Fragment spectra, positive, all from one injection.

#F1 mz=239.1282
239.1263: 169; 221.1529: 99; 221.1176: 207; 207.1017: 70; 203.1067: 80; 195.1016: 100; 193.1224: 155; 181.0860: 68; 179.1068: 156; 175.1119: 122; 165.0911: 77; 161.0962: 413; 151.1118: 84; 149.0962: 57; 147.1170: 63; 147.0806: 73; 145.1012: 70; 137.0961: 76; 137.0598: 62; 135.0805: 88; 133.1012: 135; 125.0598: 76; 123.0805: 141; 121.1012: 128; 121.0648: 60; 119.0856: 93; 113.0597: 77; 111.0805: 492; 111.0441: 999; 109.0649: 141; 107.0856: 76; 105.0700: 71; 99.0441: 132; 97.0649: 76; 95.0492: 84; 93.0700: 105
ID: Ion formula C13H19O4+; adduct and structure open. Estimated probability 0.99. It comes off at 6.0 min.
Peaks: 93.0700: C7H9+ (loss of C6H10O4); 95.0492: C6H7O+ (loss of C7H12O3); 97.0649: C6H9O+ (loss of C7H10O3); 99.0441: C5H7O2+ (loss of C8H12O2); 105.0700: C8H9+ (loss of C5H10O4); 107.0856: C8H11+ (loss of C5H8O4); 109.0649: C7H9O+ (loss of C6H10O3); 111.0441: C6H7O2+ (loss of C7H12O2); 111.0805: C7H11O+ (loss of C6H8O3); 113.0597: C6H9O2+ (loss of C7H10O2); 119.0856: C9H11+ (loss of C4H8O4); 137.0598: C8H9O2+ (loss of C5H10O2); 137.0961: C9H13O+ (loss of C4H6O3); 147.0806: C10H11O+ (loss of C3H8O3); 147.1170: C11H15+ (loss of C2H4O4); 151.1118: C10H15O+ (loss of C3H4O3); 161.0962: C11H13O+ (loss of C2H6O3); 175.1119: C12H15O+ (loss of CH2O2 + H2O); 179.1068: C11H15O2+ (loss of C2H4O2); 181.0860: C10H13O3+ (loss of C3H6O); 193.1224: C12H17O2+ (loss of CH2O2); 195.1016: C11H15O3+ (loss of C2H4O); 203.1067: C13H15O2+ (loss of 2 H2O); 207.1017: C12H15O3+ (loss of CH4O); 221.1176: C13H17O3+ (loss of H2O); 239.1263: C13H19O4+ (precursor)

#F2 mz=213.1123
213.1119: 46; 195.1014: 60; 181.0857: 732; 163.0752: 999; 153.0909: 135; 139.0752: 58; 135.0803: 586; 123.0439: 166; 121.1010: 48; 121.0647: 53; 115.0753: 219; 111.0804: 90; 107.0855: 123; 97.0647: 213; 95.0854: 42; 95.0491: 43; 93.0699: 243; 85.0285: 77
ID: Ion formula C11H17O4+; adduct and structure open. Estimated probability 1.00. It comes off at 6.0 min.
Peaks: 85.0285: C4H5O2+ (loss of C7H12O2); 93.0699: C7H9+ (loss of C4H8O4); 95.0491: C6H7O+ (loss of C5H10O3); 95.0854: C7H11+ (loss of C4H6O4); 97.0647: C6H9O+ (loss of C5H8O3); 107.0855: C8H11+ (loss of C3H6O4); 111.0804: C7H11O+ (loss of C4H6O3); 115.0753: C6H11O2+ (loss of C5H6O2); 123.0439: C7H7O2+ (loss of C4H10O2); 139.0752: C8H11O2+ (loss of C3H6O2); 153.0909: C9H13O2+ (loss of C2H4O2); 163.0752: C10H11O2+ (loss of CH6O2); 181.0857: C10H13O3+ (loss of CH4O); 195.1014: C11H15O3+ (loss of H2O); 213.1119: C11H17O4+ (precursor)

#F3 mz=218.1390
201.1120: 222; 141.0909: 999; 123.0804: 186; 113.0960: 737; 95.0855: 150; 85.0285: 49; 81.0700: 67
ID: Ion formula C10H20NO4+; adduct and structure open. Estimated probability 1.00. It comes off at 6.0 min.
Peaks: 81.0700: C6H9+ (loss of C4H11NO4); 85.0285: C4H5O2+ (loss of C6H15NO2); 95.0855: C7H11+ (loss of C3H9NO4); 113.0960: C7H13O+ (loss of C3H7NO3); 141.0909: C8H13O2+ (loss of C2H7NO2); 201.1120: C10H17O4+ (loss of NH3)

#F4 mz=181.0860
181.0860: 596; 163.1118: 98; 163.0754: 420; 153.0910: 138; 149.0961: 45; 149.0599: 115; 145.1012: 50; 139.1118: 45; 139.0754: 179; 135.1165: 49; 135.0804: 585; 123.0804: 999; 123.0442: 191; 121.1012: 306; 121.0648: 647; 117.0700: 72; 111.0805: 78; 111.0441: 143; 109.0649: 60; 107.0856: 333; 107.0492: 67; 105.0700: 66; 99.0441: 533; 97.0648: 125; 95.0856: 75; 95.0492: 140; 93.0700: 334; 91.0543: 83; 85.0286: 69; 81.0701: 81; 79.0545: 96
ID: Ion formula C10H13O3+; adduct and structure open. Estimated probability 1.00. Co-elutes with F2, which gives this ion as a fragment: possibly formed in the source. It comes off at 6.0 min.
Peaks: 79.0545: C6H7+ (loss of C4H6O3); 81.0701: C6H9+ (loss of C4H4O3); 85.0286: C4H5O2+ (loss of C6H8O); 91.0543: C7H7+ (loss of C3H6O3); 93.0700: C7H9+ (loss of C3H4O3); 95.0492: C6H7O+ (loss of C4H6O2); 95.0856: C7H11+ (loss of C3H2O3); 97.0648: C6H9O+ (loss of C4H4O2); 99.0441: C5H7O2+ (loss of C5H6O); 105.0700: C8H9+ (loss of C2H4O3); 107.0492: C7H7O+ (loss of C3H6O2); 107.0856: C8H11+ (loss of C2H2O3); 109.0649: C7H9O+ (loss of C3H4O2); 111.0441: C6H7O2+ (loss of C4H6O); 111.0805: C7H11O+ (loss of C3H2O2); 117.0700: C9H9+ (loss of CH2O2 + H2O); 123.0442: C7H7O2+ (loss of C3H6O); 139.0754: C8H11O2+ (loss of C2H2O); 149.0599: C9H9O2+ (loss of CH4O); 153.0910: C9H13O2+ (loss of CO); 163.0754: C10H11O2+ (loss of H2O); 181.0860: C10H13O3+ (precursor)

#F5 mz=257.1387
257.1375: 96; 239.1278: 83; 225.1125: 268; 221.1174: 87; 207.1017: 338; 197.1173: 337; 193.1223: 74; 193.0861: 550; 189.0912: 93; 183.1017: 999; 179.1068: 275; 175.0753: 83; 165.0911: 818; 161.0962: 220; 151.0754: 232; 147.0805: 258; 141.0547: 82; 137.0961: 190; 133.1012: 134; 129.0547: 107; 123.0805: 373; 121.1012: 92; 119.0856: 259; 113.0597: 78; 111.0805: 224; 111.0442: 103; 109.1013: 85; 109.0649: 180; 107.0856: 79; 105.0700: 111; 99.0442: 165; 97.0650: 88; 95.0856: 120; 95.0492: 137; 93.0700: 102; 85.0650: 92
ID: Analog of Methyl jasmonate (CCC=CCC1C(=O)CCC1CC(=O)OC); mass difference +31.9898, +O2. So [M+H]+ of C13H20O5. The scaffold is a hypothesis. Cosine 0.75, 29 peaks. It comes off at 6.0 min.
Peaks: 85.0650: C5H9O+ (loss of C8H12O4); 93.0700: C7H9+ (loss of C6H12O5); 95.0492: C6H7O+ (loss of C7H14O4); 95.0856: C7H11+ (loss of C6H10O5); 97.0650: C6H9O+ (loss of C7H12O4); 99.0442: C5H7O2+ (loss of C8H14O3); 105.0700: C8H9+ (loss of C5H12O5); 107.0856: C8H11+ (loss of C5H10O5); 109.0649: C7H9O+ (loss of C6H12O4); 109.1013: C8H13+ (loss of C5H8O5); 111.0442: C6H7O2+ (loss of C7H14O3); 111.0805: C7H11O+ (loss of C6H10O4); 113.0597: C6H9O2+ (loss of C7H12O3); 119.0856: C9H11+ (loss of C4H10O5); 129.0547: C6H9O3+ (loss of C7H12O2); 141.0547: C7H9O3+ (loss of C6H12O2); 151.0754: C9H11O2+ (loss of C4H10O3); 179.1068: C11H15O2+ (loss of C2H6O3); 183.1017: C10H15O3+ (loss of C3H6O2); 193.1223: C12H17O2+ (loss of CH2O2 + H2O); 197.1173: C11H17O3+ (loss of C2H4O2); 207.1017: C12H15O3+ (loss of CH6O2); 221.1174: C13H17O3+ (loss of 2 H2O); 225.1125: C12H17O4+ (loss of CH4O); 239.1278: C13H19O4+ (loss of H2O); 257.1375: C13H21O5+ (precursor)

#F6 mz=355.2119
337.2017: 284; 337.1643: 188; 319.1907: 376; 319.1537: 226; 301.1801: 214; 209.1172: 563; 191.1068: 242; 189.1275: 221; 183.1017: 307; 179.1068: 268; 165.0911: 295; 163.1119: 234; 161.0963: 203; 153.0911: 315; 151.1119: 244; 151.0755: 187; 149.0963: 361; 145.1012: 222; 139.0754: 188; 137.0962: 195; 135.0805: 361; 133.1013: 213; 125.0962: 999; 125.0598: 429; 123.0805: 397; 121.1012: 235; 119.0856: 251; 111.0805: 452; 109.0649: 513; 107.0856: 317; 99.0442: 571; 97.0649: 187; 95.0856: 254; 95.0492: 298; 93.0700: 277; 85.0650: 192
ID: Ion formula C19H31O6+; adduct and structure open. Estimated probability 1.00. It comes off at 6.1 min.
Peaks: 85.0650: C5H9O+; 93.0700: C7H9+; 95.0492: C6H7O+; 95.0856: C7H11+; 97.0649: C6H9O+; 99.0442: C5H7O2+; 107.0856: C8H11+; 109.0649: C7H9O+; 111.0805: C7H11O+; 119.0856: C9H11+; 125.0962: C8H13O+; 137.0962: C9H13O+; 139.0754: C8H11O2+; 151.0755: C9H11O2+; 151.1119: C10H15O+; 153.0911: C9H13O2+; 161.0963: C11H13O+ (loss of C8H18O5); 163.1119: C11H15O+ (loss of C8H16O5); 179.1068: C11H15O2+ (loss of C8H16O4); 183.1017: C10H15O3+ (loss of C9H16O3); 189.1275: C13H17O+ (loss of C6H14O5); 191.1068: C12H15O2+ (loss of C7H16O4); 209.1172: C12H17O3+ (loss of C7H14O3); 301.1801: C19H25O3+ (loss of 3 H2O); 319.1907: C19H27O4+ (loss of 2 H2O); 337.2017: C19H29O5+ (loss of H2O)

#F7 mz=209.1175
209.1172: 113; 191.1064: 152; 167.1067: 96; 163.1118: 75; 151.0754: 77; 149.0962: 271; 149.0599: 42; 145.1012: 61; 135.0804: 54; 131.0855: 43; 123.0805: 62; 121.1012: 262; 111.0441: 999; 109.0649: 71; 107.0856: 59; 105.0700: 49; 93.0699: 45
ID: Ion formula C12H17O3+; adduct and structure open. Estimated probability 1.00. It comes off at 6.0 min.
Peaks: 93.0699: C7H9+ (loss of C5H8O3); 105.0700: C8H9+ (loss of C4H8O3); 107.0856: C8H11+ (loss of C4H6O3); 109.0649: C7H9O+ (loss of C5H8O2); 111.0441: C6H7O2+ (loss of C6H10O); 131.0855: C10H11+ (loss of C2H6O3); 149.0599: C9H9O2+ (loss of C3H8O); 151.0754: C9H11O2+ (loss of C3H6O); 163.1118: C11H15O+ (loss of CH2O2); 167.1067: C10H15O2+ (loss of C2H2O); 191.1064: C12H15O2+ (loss of H2O); 209.1172: C12H17O3+ (precursor)

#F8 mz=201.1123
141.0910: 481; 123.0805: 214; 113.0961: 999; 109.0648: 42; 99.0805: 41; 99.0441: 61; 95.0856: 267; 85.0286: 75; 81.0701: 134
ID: Ion formula C10H17O4+; adduct and structure open. Estimated probability 1.00. It comes off at 6.0 min.
Peaks: 81.0701: C6H9+ (loss of C4H8O4); 85.0286: C4H5O2+ (loss of C6H12O2); 95.0856: C7H11+ (loss of C3H6O4); 99.0441: C5H7O2+ (loss of C5H10O2); 99.0805: C6H11O+ (loss of C4H6O3); 109.0648: C7H9O+ (loss of C3H8O3); 113.0961: C7H13O+ (loss of C3H4O3); 141.0910: C8H13O2+ (loss of C2H4O2)

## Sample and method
Source given for the study: environmental samples
MS platform: Q Exactive
Preparation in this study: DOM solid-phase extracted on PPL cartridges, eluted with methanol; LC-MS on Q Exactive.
Sample: material: seawater dissolved organic matter (PPL extract); extract: PPL solid-phase extraction, methanol; setting: water depth 150 m
Title: DOM - Patagonia Fjord
